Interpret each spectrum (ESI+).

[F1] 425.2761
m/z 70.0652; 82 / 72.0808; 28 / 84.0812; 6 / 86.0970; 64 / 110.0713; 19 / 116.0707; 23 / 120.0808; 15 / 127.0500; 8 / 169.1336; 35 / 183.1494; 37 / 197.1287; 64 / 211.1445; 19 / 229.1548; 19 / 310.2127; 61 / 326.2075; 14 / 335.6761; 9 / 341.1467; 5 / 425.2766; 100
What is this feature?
Likely formula C21H36N4O5 ([M+H]+, ion C21H37N4O5+). Likely class: Polypeptides. RT = 478 s CE 30.
Peak formulas, by exact mass: 70.0652: C4H8N+; 72.0808: C4H10N+; 84.0812: C5H10N+; 86.0970: C5H12N+; 110.0713: C5H8N3+; 116.0707: C5H10NO2+; 120.0808: C8H10N+; 127.0500: C5H7N2O2+; 169.1336: C9H17N2O+; 183.1494: C10H19N2O+; 197.1287: C10H17N2O2+; 211.1445: C11H19N2O2+; 229.1548: C11H21N2O3+; 310.2127: C16H28N3O3+; 326.2075: C16H28N3O4+ loss of C5H9NO; 425.2766: precursor
Ranked candidates for C21H36N4O5 [M+H]+: CCC(C)C(NC(=O)C1CCCN1C(=O)C(N)C(C)C)C(=O)N1CCCC1C(=O)O (in silico), p=0.12; none of these, p=0.88

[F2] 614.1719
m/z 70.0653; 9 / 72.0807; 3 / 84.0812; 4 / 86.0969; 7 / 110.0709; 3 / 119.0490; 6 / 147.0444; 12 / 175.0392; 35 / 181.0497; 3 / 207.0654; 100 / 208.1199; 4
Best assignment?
Composition C26H32NO16+; not identified further. RT = 478 s CE 30.
Peak formulas, by exact mass: 119.0490: C8H7O+; 147.0444: C9H7O2+; 175.0392: C10H7O3+; 207.0654: C11H11O4+

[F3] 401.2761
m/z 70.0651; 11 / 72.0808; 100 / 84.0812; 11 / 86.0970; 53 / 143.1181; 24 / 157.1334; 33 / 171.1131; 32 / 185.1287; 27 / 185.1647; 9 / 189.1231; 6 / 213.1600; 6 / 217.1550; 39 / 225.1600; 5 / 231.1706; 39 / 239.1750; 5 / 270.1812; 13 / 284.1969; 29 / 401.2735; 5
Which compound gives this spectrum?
Likely formula C19H36N4O5 ([M+H]+, ion C19H37N4O5+). Likely class: Polypeptides. RT = 480 s CE 30.
Peak formulas, by exact mass: 70.0651: C4H8N+; 72.0808: C4H10N+; 84.0812: C5H10N+; 86.0970: C5H12N+; 143.1181: C7H15N2O+; 157.1334: C8H17N2O+; 171.1131: C8H15N2O2+; 185.1287: C9H17N2O2+; 185.1647: C10H21N2O+; 189.1231: C8H17N2O3+; 213.1600: C11H21N2O2+; 217.1550: C10H21N2O3+; 225.1600: C12H21N2O2+; 231.1706: C11H23N2O3+; 239.1750: C13H23N2O2+; 270.1812: C13H24N3O3+; 284.1969: C14H26N3O3+; 401.2735: precursor
Ranked candidates for C19H36N4O5 [M+H]+: CCC(C)C(NC(=O)C(C)N)C(=O)NC(C(=O)NC(C(=O)O)C(C)C)C(C)C, p=0.29; CC(C)CC(NC(=O)C(C)N)C(=O)NC(C(=O)NC(C(=O)O)C(C)C)C(C)C (in silico), p=0.03; none of these, p=0.68

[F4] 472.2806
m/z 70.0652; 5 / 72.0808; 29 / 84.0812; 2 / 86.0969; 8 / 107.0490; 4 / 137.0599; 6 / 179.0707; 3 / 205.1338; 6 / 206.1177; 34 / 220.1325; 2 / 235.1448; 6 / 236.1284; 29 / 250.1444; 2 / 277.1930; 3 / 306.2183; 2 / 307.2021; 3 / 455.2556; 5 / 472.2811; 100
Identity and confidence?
Likely formula C26H37N3O5 ([M+H]+, ion C26H38N3O5+). Likely class: Phenols. RT = 481 s CE 30.
Peak formulas, by exact mass: 70.0652: C4H8N+; 72.0808: C4H10N+; 84.0812: C5H10N+; 86.0969: C5H12N+; 107.0490: C7H7O+; 137.0599: C8H9O2+; 179.0707: C10H11O3+; 205.1338: C12H17N2O+; 206.1177: C12H16NO2+; 220.1325: C13H18NO2+; 235.1448: C13H19N2O2+; 236.1284: C13H18NO3+; 250.1444: C14H20NO3+; 306.2183: C17H28N3O2+; 307.2021: C17H27N2O3+; 455.2556: C26H35N2O5+ loss of NH3; 472.2811: precursor
Ranked candidates for C26H37N3O5 [M+H]+: COc1cc(CCC(=O)NCCCN(CCCCN)C(=O)CCc2ccc(O)cc2)ccc1O (in silico), p=0.12; COc1cc(CCC(=O)N(CCCCN)CCCNC(=O)CCc2ccc(O)cc2)ccc1O (in silico), p=0.05; none of these, p=0.83

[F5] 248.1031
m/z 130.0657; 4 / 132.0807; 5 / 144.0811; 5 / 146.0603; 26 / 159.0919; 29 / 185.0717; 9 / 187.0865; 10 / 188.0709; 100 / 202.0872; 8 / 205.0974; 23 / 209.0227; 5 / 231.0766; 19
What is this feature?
C12H13N3O3, [M+H]+, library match (level 2). SMILES c12ccccc1c(CC(NC(N)=O)C(=O)O)c[nH]2 Isomers are not excluded. RT = 481 s CE 30.
Peak formulas, by exact mass: 130.0657: C9H8N+ indolylmethyl (quinolinium); 132.0807: C9H10N+ (*Cc1c[nH]c2ccccc12); 144.0811: C10H10N+; 146.0603: C9H8NO+; 159.0919: C10H11N2+ tryptophan immonium; 185.0717: C11H9N2O+ loss of CH5NO2; 187.0865: C11H11N2O+ loss of CH3NO2; 188.0709: C11H10NO2+ (*C(Cc1c[nH]c2ccccc12)C(=O)O); 205.0974: C11H13N2O2+ loss of HNCO; 231.0766: C12H11N2O3+ loss of NH3

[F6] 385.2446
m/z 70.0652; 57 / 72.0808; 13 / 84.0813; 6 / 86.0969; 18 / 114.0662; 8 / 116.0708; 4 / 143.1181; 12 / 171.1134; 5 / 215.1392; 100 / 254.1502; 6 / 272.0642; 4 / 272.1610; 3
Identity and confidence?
Likely formula C18H32N4O5 ([M+H]+, ion C18H33N4O5+). Likely class: Polypeptides. RT = 481 s CE 30.
Peak formulas, by exact mass: 70.0652: C4H8N+; 72.0808: C4H10N+; 84.0813: C5H10N+; 86.0969: C5H12N+; 114.0662: C4H8N3O+; 143.1181: C7H15N2O+; 171.1134: C8H15N2O2+; 215.1392: C10H19N2O3+; 254.1502: C12H20N3O3+
Ranked candidates for C18H32N4O5 [M+H]+: CCC(C)C(NC(=O)CN)C(=O)N1CCCC1C(=O)NC(C(=O)O)C(C)C (in silico), p=0.13; CC(C)CC(NC(=O)CN)C(=O)N1CCCC1C(=O)NC(C(=O)O)C(C)C (in silico), p=0.05; none of these, p=0.82

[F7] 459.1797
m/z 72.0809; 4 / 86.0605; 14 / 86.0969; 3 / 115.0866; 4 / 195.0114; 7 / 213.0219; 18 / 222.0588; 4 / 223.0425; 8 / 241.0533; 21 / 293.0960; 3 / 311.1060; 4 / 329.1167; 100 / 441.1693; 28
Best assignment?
Likely formula C20H30N2O8S ([M+H]+, ion C20H31N2O8S+). RT = 482 s CE 30.
Peak formulas, by exact mass: 86.0605: C4H8NO+; 195.0114: C9H7O3S+; 213.0219: C9H9O4S+; 223.0425: C11H11O3S+; 241.0533: C11H13O4S+; 311.1060: C14H19N2O4S+; 329.1167: C14H21N2O5S+; 441.1693: C20H29N2O7S+ loss of H2O

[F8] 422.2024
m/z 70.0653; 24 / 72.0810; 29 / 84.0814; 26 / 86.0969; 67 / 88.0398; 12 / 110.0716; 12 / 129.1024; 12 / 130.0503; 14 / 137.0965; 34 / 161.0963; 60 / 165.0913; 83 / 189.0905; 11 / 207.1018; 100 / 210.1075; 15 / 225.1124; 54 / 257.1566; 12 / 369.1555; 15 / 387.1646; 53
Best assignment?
Composition C18H32NO10+; not identified further. RT = 483 s CE 30.
Peak formulas, by exact mass: 137.0965: C9H13O+; 161.0963: C11H13O+; 165.0913: C10H13O2+; 189.0905: C12H13O2+; 207.1018: C12H15O3+; 225.1124: C12H17O4+; 369.1555: C18H25O8+ loss of 2 H2O + NH3; 387.1646: C18H27O9+ loss of H2O + NH3

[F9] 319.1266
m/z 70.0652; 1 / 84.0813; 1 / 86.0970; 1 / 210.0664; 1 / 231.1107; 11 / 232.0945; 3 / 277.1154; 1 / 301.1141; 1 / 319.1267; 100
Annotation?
Likely formula C14H20N2O5 ([M+Na]+, ion C14H20N2NaO5+). Likely class: Carboxylic acids and derivatives. RT = 483 s CE 30.
Peak formulas, by exact mass: 70.0652: C4H8N+; 84.0813: C5H10N+; 86.0970: C5H12N+; 231.1107: C11H16N2NaO2+ loss of C3H4O3; 232.0945: C11H15NNaO3+ loss of C3H5NO2; 277.1154: C12H18N2NaO4+ loss of C2H2O; 319.1267: precursor

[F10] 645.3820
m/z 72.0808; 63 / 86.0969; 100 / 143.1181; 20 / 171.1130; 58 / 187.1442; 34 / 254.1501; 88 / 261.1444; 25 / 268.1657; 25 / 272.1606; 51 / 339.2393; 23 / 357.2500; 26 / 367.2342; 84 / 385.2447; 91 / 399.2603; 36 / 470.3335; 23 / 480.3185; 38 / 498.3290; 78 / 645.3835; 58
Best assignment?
Likely formula C29H52N6O10 ([M+H]+, ion C29H53N6O10+). RT = 484 s CE 30.
Peak formulas, by exact mass: 72.0808: C4H10N+; 86.0969: C5H12N+; 143.1181: C7H15N2O+; 171.1130: C8H15N2O2+; 187.1442: C9H19N2O2+; 254.1501: C12H20N3O3+; 261.1444: C11H21N2O5+; 268.1657: C13H22N3O3+; 272.1606: C12H22N3O4+; 339.2393: C17H31N4O3+; 357.2500: C17H33N4O4+; 645.3835: precursor

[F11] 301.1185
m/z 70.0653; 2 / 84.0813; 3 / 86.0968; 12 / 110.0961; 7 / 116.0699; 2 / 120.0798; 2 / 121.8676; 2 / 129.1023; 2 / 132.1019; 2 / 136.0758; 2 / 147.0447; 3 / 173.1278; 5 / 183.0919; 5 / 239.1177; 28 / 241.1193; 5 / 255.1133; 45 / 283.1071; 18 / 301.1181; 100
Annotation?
Composition C16H17N2O4+; not identified further. RT = 485 s CE 30.
Peak formulas, by exact mass: 70.0653: C4H8N+; 84.0813: C5H10N+; 110.0961: C7H12N+; 116.0699: C5H10NO2+; 136.0758: C8H10NO+; 147.0447: C9H7O2+; 183.0919: C12H11N2+; 239.1177: C15H15N2O+ loss of CH2O3; 255.1133: C15H15N2O2+ loss of CH2O2; 283.1071: C16H15N2O3+ loss of H2O; 301.1181: precursor

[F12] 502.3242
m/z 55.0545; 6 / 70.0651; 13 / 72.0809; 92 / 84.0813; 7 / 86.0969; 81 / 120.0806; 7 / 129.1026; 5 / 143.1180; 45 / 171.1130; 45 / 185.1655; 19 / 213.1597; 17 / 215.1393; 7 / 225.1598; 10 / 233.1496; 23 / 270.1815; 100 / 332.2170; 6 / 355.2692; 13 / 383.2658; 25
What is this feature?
Likely formula C23H43N5O7 ([M+H]+, ion C23H44N5O7+). Likely class: Carboxylic acids and derivatives. RT = 485 s CE 30.
Peak formulas, by exact mass: 55.0545: C4H7+; 70.0651: C4H8N+; 72.0809: C4H10N+; 84.0813: C5H10N+; 86.0969: C5H12N+; 120.0806: C8H10N+; 129.1026: C6H13N2O+; 143.1180: C7H15N2O+; 171.1130: C8H15N2O2+; 185.1655: C10H21N2O+; 213.1597: C11H21N2O2+; 215.1393: C10H19N2O3+; 225.1598: C12H21N2O2+; 233.1496: C10H21N2O4+; 270.1815: C13H24N3O3+; 383.2658: C19H35N4O4+

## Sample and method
Mass spectrometer: Thermo Q Exactive Orbitrap
Preparation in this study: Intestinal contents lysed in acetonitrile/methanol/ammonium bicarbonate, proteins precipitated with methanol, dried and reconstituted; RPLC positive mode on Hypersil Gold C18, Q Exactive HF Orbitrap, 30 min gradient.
Run type: pooled QC
Sample: chromatography: Reversed phase; Thermo Hypersil GOLD aQ (100 x 2.1mm,1.9um); material: Feces
Data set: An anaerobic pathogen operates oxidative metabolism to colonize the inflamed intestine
